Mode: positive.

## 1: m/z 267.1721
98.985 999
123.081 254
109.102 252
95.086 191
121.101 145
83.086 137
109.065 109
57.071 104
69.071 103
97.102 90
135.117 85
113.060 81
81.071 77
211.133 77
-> C12H28O4P+; most likely C12H27O4P as [M+H]+. No structure assigned. Class: Organic phosphoric acids and derivatives. tR 152 s.
Structure candidates for C12H27O4P [M+H]+, most likely first: Tributyl phosphate, CCCCOP(=O)(OCCCC)OCCCC: 16%; Dodecyl dihydrogen phosphate, CCCCCCCCCCCCOP(=O)(O)O: 8%; Triisobutyl phosphate, CC(C)COP(=O)(OCC(C)C)OCC(C)C: 3%; other: 73%
Fragment ions: 57.071: C4H9+; 69.071: C5H9+; 81.071: C6H9+; 83.086: C6H11+; 95.086: C7H11+; 97.102: C7H13+; 98.985: H4O4P+; 109.065: C7H9O+; 109.102: C8H13+; 121.101: C9H13+; 123.081: C8H11O+; 135.117: C10H15+

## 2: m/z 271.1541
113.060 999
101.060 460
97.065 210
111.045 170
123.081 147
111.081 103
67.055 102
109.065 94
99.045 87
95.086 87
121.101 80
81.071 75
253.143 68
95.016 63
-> Tentative composition C14H23O5+. tR 128 s.
Fragment ions: 67.055: C5H7+; 81.071: C6H9+; 95.086: C7H11+; 97.065: C6H9O+; 99.045: C5H7O2+; 101.060: C5H9O2+; 109.065: C7H9O+; 111.045: C6H7O2+; 111.081: C7H11O+; 113.060: C6H9O2+; 121.101: C9H13+; 123.081: C8H11O+; 253.143: C14H21O4+ loss of H2O

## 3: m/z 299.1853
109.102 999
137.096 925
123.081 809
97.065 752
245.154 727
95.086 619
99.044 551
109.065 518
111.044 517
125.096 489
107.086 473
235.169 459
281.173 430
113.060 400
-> The ion is C16H27O5+. tR 133 s.
Fragment ions: 95.086: C7H11+; 97.065: C6H9O+; 99.044: C5H7O2+; 107.086: C8H11+; 109.065: C7H9O+; 109.102: C8H13+; 111.044: C6H7O2+; 113.060: C6H9O2+; 123.081: C8H11O+; 125.096: C8H13O+; 137.096: C9H13O+; 245.154: C16H21O2+ loss of 3 H2O

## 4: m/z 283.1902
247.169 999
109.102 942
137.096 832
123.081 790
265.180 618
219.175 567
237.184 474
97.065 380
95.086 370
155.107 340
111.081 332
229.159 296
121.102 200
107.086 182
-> The ion is C16H27O4+. tR 139 s.
Fragment ions: 95.086: C7H11+; 97.065: C6H9O+; 107.086: C8H11+; 109.102: C8H13+; 111.081: C7H11O+; 121.102: C9H13+; 123.081: C8H11O+; 137.096: C9H13O+; 155.107: C9H15O2+; 219.175: C15H23O+ loss of CH2O2 + H2O; 229.159: C16H21O+ loss of 3 H2O; 247.169: C16H23O2+ loss of 2 H2O; 265.180: C16H25O3+ loss of H2O

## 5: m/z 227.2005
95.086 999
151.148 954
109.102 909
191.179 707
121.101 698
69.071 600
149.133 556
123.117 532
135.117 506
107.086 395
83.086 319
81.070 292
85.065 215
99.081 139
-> C14H27O2+; most likely C14H26O2 as [M+H]+. No structure assigned. tR 146 s.
Fragment ions: 69.071: C5H9+; 81.070: C6H9+; 83.086: C6H11+; 85.065: C5H9O+; 95.086: C7H11+; 99.081: C6H11O+; 107.086: C8H11+; 109.102: C8H13+; 121.101: C9H13+; 123.117: C9H15+; 149.133: C11H17+ loss of C3H10O2; 151.148: C11H19+ loss of C3H8O2; 191.179: C14H23+ loss of 2 H2O

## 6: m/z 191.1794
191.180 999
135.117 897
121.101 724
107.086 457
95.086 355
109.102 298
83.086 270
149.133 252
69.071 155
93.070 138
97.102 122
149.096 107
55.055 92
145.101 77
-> The ion is C14H23+. tR 146 s.
Fragment ions: 55.055: C4H7+; 69.071: C5H9+; 83.086: C6H11+; 93.070: C7H9+ loss of C7H14; 95.086: C7H11+ loss of C7H12; 97.102: C7H13+ loss of C7H10; 107.086: C8H11+ loss of C6H12; 109.102: C8H13+ loss of C6H10; 121.101: C9H13+ loss of C5H10; 135.117: C10H15+ loss of C4H8; 149.133: C11H17+ loss of C3H6; 191.180: C14H23+ (precursor)

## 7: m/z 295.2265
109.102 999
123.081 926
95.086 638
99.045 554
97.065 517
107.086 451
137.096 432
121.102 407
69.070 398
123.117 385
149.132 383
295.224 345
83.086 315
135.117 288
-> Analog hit: FA 18:4 | [M+H]+ | delta +18.0106 | +H2O. That gives C18H31O3+. The scaffold is a hypothesis. tR 145 s.
Fragment ions: 69.070: C5H9+; 83.086: C6H11+; 95.086: C7H11+; 97.065: C6H9O+; 99.045: C5H7O2+; 107.086: C8H11+; 109.102: C8H13+; 121.102: C9H13+; 123.081: C8H11O+; 123.117: C9H15+; 135.117: C10H15+; 137.096: C9H13O+; 149.132: C11H17+

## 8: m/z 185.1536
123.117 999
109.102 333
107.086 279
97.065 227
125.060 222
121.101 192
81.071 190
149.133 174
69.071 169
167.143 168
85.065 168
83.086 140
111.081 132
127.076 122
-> C11H21O2+; most likely C11H20O2 as [M+H]+. No structure assigned. tR 135 s.
Fragment ions: 69.071: C5H9+; 81.071: C6H9+; 83.086: C6H11+; 85.065: C5H9O+; 97.065: C6H9O+ loss of C5H12O; 107.086: C8H11+ loss of C3H10O2; 109.102: C8H13+ loss of C3H8O2; 111.081: C7H11O+ loss of C4H10O; 121.101: C9H13+ loss of C2H8O2; 123.117: C9H15+ loss of C2H6O2; 127.076: C7H11O2+ loss of C4H10; 149.133: C11H17+ loss of 2 H2O; 167.143: C11H19O+ loss of H2O

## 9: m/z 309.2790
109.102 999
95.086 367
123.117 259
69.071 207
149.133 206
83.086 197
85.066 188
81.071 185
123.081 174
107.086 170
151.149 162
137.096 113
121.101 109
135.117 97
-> C20H37O2+; most likely C20H36O2 as [M+H]+. No structure assigned. tR 154 s.
Fragment ions: 69.071: C5H9+; 81.071: C6H9+; 83.086: C6H11+; 85.066: C5H9O+; 95.086: C7H11+; 107.086: C8H11+; 109.102: C8H13+; 121.101: C9H13+; 123.081: C8H11O+; 123.117: C9H15+; 135.117: C10H15+; 137.096: C9H13O+; 149.133: C11H17+; 151.149: C11H19+

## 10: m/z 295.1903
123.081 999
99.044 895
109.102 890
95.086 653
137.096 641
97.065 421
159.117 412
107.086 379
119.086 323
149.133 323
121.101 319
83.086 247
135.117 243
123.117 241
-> The ion is C17H27O4+. tR 143 s.
Fragment ions: 83.086: C6H11+; 95.086: C7H11+; 97.065: C6H9O+; 99.044: C5H7O2+; 107.086: C8H11+; 109.102: C8H13+; 119.086: C9H11+; 121.101: C9H13+; 123.081: C8H11O+; 123.117: C9H15+; 135.117: C10H15+; 137.096: C9H13O+; 149.133: C11H17+; 159.117: C12H15+

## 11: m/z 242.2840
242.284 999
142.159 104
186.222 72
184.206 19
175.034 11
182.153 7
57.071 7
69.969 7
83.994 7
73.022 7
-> [M]+ of C16H36N: Tetrabutylammonium, CCCC[N+](CCCC)(CCCC)CCCC. Class: Organonitrogen compounds. tR 347 s.
Structure candidates for C16H36N [M]+, most likely first: Tetrabutylammonium, CCCC[N+](CCCC)(CCCC)CCCC: 93%; other: 7%
Fragment ions: 57.071: C4H9+; 142.159: C9H20N+; 184.206: C12H26N+ loss of C4H10; 186.222: C12H28N+ loss of C4H8; 242.284: C16H36N+ (precursor)

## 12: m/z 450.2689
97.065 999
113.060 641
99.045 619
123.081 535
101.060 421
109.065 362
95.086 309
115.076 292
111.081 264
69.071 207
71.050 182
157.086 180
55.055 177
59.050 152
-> C21H40NO9+; most likely C21H36O9 as [M+NH4]+. No structure assigned. tR 130 s.
Fragment ions: 55.055: C4H7+; 59.050: C3H7O+; 69.071: C5H9+; 71.050: C4H7O+; 95.086: C7H11+; 97.065: C6H9O+; 99.045: C5H7O2+; 101.060: C5H9O2+; 109.065: C7H9O+; 111.081: C7H11O+; 113.060: C6H9O2+; 115.076: C6H11O2+; 123.081: C8H11O+; 157.086: C8H13O3+

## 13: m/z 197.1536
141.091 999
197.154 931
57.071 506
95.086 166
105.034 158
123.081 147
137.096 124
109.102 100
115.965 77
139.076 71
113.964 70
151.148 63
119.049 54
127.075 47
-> C12H21O2+; most likely C12H20O2 as [M+H]+. No structure assigned. tR 149 s.
Fragment ions: 57.071: C4H9+; 95.086: C7H11+; 109.102: C8H13+ loss of C4H8O2; 123.081: C8H11O+ loss of C4H10O; 127.075: C7H11O2+ loss of C5H10; 137.096: C9H13O+ loss of C3H8O; 139.076: C8H11O2+ loss of C4H10; 141.091: C8H13O2+ loss of C4H8; 151.148: C11H19+ loss of CH2O2; 197.154: C12H21O2+ (precursor)

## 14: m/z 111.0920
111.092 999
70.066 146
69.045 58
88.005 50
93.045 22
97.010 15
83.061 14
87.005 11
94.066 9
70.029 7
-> The ion is C6H11N2+. tR 347 s.
Fragment ions: 69.045: C3H5N2+ loss of C3H6; 70.066: C4H8N+ loss of C2H3N; 83.061: C4H7N2+ loss of C2H4; 94.066: C6H8N+ loss of NH3; 111.092: C6H11N2+ (precursor)

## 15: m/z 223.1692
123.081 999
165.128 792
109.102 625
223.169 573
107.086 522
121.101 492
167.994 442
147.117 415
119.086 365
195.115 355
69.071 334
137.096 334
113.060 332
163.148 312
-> The ion is C14H23O2+. tR 139 s.
Fragment ions: 69.071: C5H9+; 107.086: C8H11+; 109.102: C8H13+; 113.060: C6H9O2+; 119.086: C9H11+; 121.101: C9H13+; 123.081: C8H11O+; 137.096: C9H13O+ loss of C5H10O; 147.117: C11H15+ loss of C3H8O2; 163.148: C12H19+ loss of C2H4O2; 165.128: C11H17O+ loss of C3H6O; 223.169: C14H23O2+ (precursor)

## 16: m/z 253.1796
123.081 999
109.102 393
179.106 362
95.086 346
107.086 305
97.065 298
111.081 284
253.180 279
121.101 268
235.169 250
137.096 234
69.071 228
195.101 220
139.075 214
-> The ion is C15H25O3+. tR 136 s.
Fragment ions: 69.071: C5H9+; 95.086: C7H11+; 97.065: C6H9O+; 107.086: C8H11+; 109.102: C8H13+; 111.081: C7H11O+; 121.101: C9H13+; 123.081: C8H11O+; 137.096: C9H13O+; 139.075: C8H11O2+; 179.106: C11H15O2+ loss of C4H10O; 195.101: C11H15O3+ loss of C4H10; 235.169: C15H23O2+ loss of H2O; 253.180: C15H25O3+ (precursor)

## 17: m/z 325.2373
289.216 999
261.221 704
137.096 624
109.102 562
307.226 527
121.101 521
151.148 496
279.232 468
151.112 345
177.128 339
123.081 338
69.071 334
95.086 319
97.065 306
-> The ion is C19H33O4+. tR 147 s.
Fragment ions: 69.071: C5H9+; 95.086: C7H11+; 97.065: C6H9O+; 109.102: C8H13+; 121.101: C9H13+; 123.081: C8H11O+; 137.096: C9H13O+; 151.112: C10H15O+; 151.148: C11H19+; 177.128: C12H17O+; 261.221: C18H29O+ loss of CH2O2 + H2O; 279.232: C18H31O2+ loss of CH2O2; 289.216: C19H29O2+ loss of 2 H2O

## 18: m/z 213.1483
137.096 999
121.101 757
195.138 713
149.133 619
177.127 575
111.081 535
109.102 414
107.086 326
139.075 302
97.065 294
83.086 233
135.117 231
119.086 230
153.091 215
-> The ion is C12H21O3+. tR 132 s.
Fragment ions: 83.086: C6H11+; 97.065: C6H9O+; 107.086: C8H11+; 109.102: C8H13+; 111.081: C7H11O+; 119.086: C9H11+ loss of C3H10O3; 121.101: C9H13+ loss of C3H8O3; 135.117: C10H15+ loss of C2H6O3; 137.096: C9H13O+ loss of C3H8O2; 139.075: C8H11O2+ loss of C4H10O; 149.133: C11H17+ loss of CH2O2 + H2O; 153.091: C9H13O2+ loss of C3H8O; 177.127: C12H17O+ loss of 2 H2O; 195.138: C12H19O2+ loss of H2O

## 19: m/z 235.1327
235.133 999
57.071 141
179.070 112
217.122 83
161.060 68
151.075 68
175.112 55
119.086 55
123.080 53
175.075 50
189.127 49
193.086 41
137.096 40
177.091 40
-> The ion is C14H19O3+. tR 145 s.
Fragment ions: 57.071: C4H9+; 119.086: C9H11+; 123.080: C8H11O+; 137.096: C9H13O+ loss of C5H6O2; 151.075: C9H11O2+ loss of C5H8O; 161.060: C10H9O2+ loss of C4H10O; 175.075: C11H11O2+ loss of C3H8O; 175.112: C12H15O+ loss of C2H4O2; 177.091: C11H13O2+ loss of C3H6O; 179.070: C10H11O3+ loss of C4H8; 193.086: C11H13O3+ loss of C3H6; 217.122: C14H17O2+ loss of H2O; 235.133: C14H19O3+ (precursor)

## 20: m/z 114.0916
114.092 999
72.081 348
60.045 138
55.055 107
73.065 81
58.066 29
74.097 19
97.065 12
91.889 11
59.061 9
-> The ion is C6H12NO+. tR 345 s.
Structure candidates for C6H11NO [M+H]+, most likely first: 2,4,4-Trimethyl-2-oxazoline, CC1=NC(C)(C)CO1: 14%; other: 86%
Fragment ions: 55.055: C4H7+ loss of C2H5NO; 58.066: C3H8N+ loss of C3H4O; 60.045: C2H6NO+ loss of C4H6; 72.081: C4H10N+ loss of C2H2O; 73.065: C4H9O+ loss of C2H3N; 114.092: C6H12NO+ (precursor)

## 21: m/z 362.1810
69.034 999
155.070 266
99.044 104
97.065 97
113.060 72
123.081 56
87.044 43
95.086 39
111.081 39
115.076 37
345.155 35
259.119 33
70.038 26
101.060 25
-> C16H28NO8+; most likely C16H24O8 as [M+NH4]+. No structure assigned. tR 138 s.
Fragment ions: 69.034: C4H5O+; 87.044: C4H7O2+; 97.065: C6H9O+; 99.044: C5H7O2+; 113.060: C6H9O2+; 123.081: C8H11O+; 155.070: C8H11O3+

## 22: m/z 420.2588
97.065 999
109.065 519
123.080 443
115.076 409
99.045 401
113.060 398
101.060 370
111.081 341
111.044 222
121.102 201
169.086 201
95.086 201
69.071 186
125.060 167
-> C20H38NO8+; most likely C20H34O8 as [M+NH4]+. No structure assigned. tR 130 s.
Fragment ions: 69.071: C5H9+; 95.086: C7H11+; 97.065: C6H9O+; 99.045: C5H7O2+; 101.060: C5H9O2+; 109.065: C7H9O+; 111.044: C6H7O2+; 111.081: C7H11O+; 113.060: C6H9O2+; 115.076: C6H11O2+; 121.102: C9H13+; 123.080: C8H11O+; 125.060: C7H9O2+; 169.086: C9H13O3+

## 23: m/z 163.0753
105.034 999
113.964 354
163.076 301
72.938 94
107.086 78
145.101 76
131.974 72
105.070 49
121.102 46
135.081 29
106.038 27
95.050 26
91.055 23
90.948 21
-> The ion is C10H11O2+. tR 153 s.
Structure candidates, most likely first: Benzoylacetone, CC(=O)CC(=O)c1ccccc1 as [M+H]+: 30%; Allyl benzoate, C=CCOC(=O)c1ccccc1 as [M+H]+: 6%; 2-hydroxypropyl benzoate, CC(O)COC(=O)c1ccccc1 as [M+H-H2O]+: 5%; 3-hydroxypropyl benzoate, O=C(OCCCO)c1ccccc1 as [M+H-H2O]+: 3%; other: 56%
Fragment ions: 105.034: C7H5O+ loss of C3H6O; 105.070: C8H9+ loss of C2H2O2; 107.086: C8H11+ loss of C2O2; 163.076: C10H11O2+ (precursor)

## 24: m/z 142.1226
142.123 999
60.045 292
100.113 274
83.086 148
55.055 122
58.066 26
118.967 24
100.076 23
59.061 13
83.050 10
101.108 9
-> The ion is C8H16NO+. tR 346 s.
Fragment ions: 55.055: C4H7+ loss of C4H9NO; 58.066: C3H8N+ loss of C5H8O; 60.045: C2H6NO+ loss of C6H10; 83.086: C6H11+ loss of C2H5NO; 100.076: C5H10NO+ loss of C3H6; 100.113: C6H14N+ loss of C2H2O; 142.123: C8H16NO+ (precursor)

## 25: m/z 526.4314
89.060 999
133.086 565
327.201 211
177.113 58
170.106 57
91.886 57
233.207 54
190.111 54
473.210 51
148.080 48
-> C27H60NO8+; most likely C27H56O8 as [M+NH4]+. No structure assigned. Class: Organooxygen compounds. tR 162 s.
Structure candidates for C27H56O8 [M+NH4]+, most likely first: CCCCCCCCCCCCCOCCOCCOCCOCCOCCOCCOCCO: 19%; CCCCCCCCCCCC(C)OCCOCCOCCOCCOCCOCCOCCO (in silico): 10%; other: 71%

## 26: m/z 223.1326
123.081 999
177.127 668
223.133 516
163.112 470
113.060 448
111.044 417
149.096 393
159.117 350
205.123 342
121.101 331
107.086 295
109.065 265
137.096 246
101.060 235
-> The ion is C13H19O3+. tR 129 s.
Fragment ions: 101.060: C5H9O2+; 107.086: C8H11+; 109.065: C7H9O+; 111.044: C6H7O2+; 113.060: C6H9O2+; 121.101: C9H13+; 123.081: C8H11O+; 137.096: C9H13O+ loss of C4H6O2; 149.096: C10H13O+ loss of C3H6O2; 159.117: C12H15+ loss of CH2O2 + H2O; 163.112: C11H15O+ loss of C2H4O2; 177.127: C12H17O+ loss of CH2O2; 205.123: C13H17O2+ loss of H2O; 223.133: C13H19O3+ (precursor)

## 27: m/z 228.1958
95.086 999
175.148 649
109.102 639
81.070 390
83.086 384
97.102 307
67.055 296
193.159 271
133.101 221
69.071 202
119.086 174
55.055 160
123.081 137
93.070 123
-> The ion is C13H26NO2+. Class: Fatty Acyls. tR 137 s.
Fragment ions: 55.055: C4H7+; 67.055: C5H7+; 69.071: C5H9+; 81.070: C6H9+; 83.086: C6H11+; 93.070: C7H9+; 95.086: C7H11+; 97.102: C7H13+; 109.102: C8H13+; 119.086: C9H11+; 123.081: C8H11O+; 133.101: C10H13+ loss of C3H13NO2; 175.148: C13H19+ loss of 2 H2O + NH3; 193.159: C13H21O+ loss of H2O + NH3

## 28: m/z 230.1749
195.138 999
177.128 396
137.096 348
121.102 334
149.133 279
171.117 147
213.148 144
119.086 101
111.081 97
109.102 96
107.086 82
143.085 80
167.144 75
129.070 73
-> C12H24NO3+; most likely C12H20O3 as [M+NH4]+. No structure assigned. Class: Lactones. tR 132 s.
Fragment ions: 107.086: C8H11+; 109.102: C8H13+; 111.081: C7H11O+; 119.086: C9H11+; 121.102: C9H13+; 137.096: C9H13O+ loss of C3H11NO2; 149.133: C11H17+ loss of CH7NO3; 167.144: C11H19O+ loss of CH5NO2; 177.128: C12H17O+ loss of 2 H2O + NH3; 195.138: C12H19O2+ loss of H2O + NH3; 213.148: C12H21O3+ loss of NH3

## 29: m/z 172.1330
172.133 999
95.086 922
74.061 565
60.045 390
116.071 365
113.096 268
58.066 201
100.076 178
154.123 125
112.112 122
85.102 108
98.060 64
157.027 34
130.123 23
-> The ion is C9H18NO2+. tR 347 s.
Fragment ions: 58.066: C3H8N+; 60.045: C2H6NO+; 74.061: C3H8NO+ loss of C6H10O; 85.102: C6H13+ loss of C3H5NO2; 95.086: C7H11+ loss of C2H7NO2; 98.060: C5H8NO+ loss of C4H10O; 100.076: C5H10NO+ loss of C4H8O; 112.112: C7H14N+ loss of C2H4O2; 113.096: C7H13O+ loss of C2H5NO; 116.071: C5H10NO2+ loss of C4H8; 154.123: C9H16NO+ loss of H2O; 172.133: C9H18NO2+ (precursor)

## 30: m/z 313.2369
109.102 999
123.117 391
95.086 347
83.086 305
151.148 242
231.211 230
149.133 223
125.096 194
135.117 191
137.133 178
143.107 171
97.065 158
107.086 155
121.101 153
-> The ion is C18H33O4+. tR 144 s.
Fragment ions: 83.086: C6H11+; 95.086: C7H11+; 97.065: C6H9O+; 107.086: C8H11+; 109.102: C8H13+; 121.101: C9H13+; 123.117: C9H15+; 125.096: C8H13O+; 135.117: C10H15+; 137.133: C10H17+; 143.107: C8H15O2+; 149.133: C11H17+; 151.148: C11H19+; 231.211: C17H27+ loss of CH6O4

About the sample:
Instrument: Q Exactive
Sample metadata: method: C18 RP-UHPLC, positive LC-MS/MS, Q Exactive; run type: blank
Title: SEED - Hyperbaric Follow-Up Nov 2020
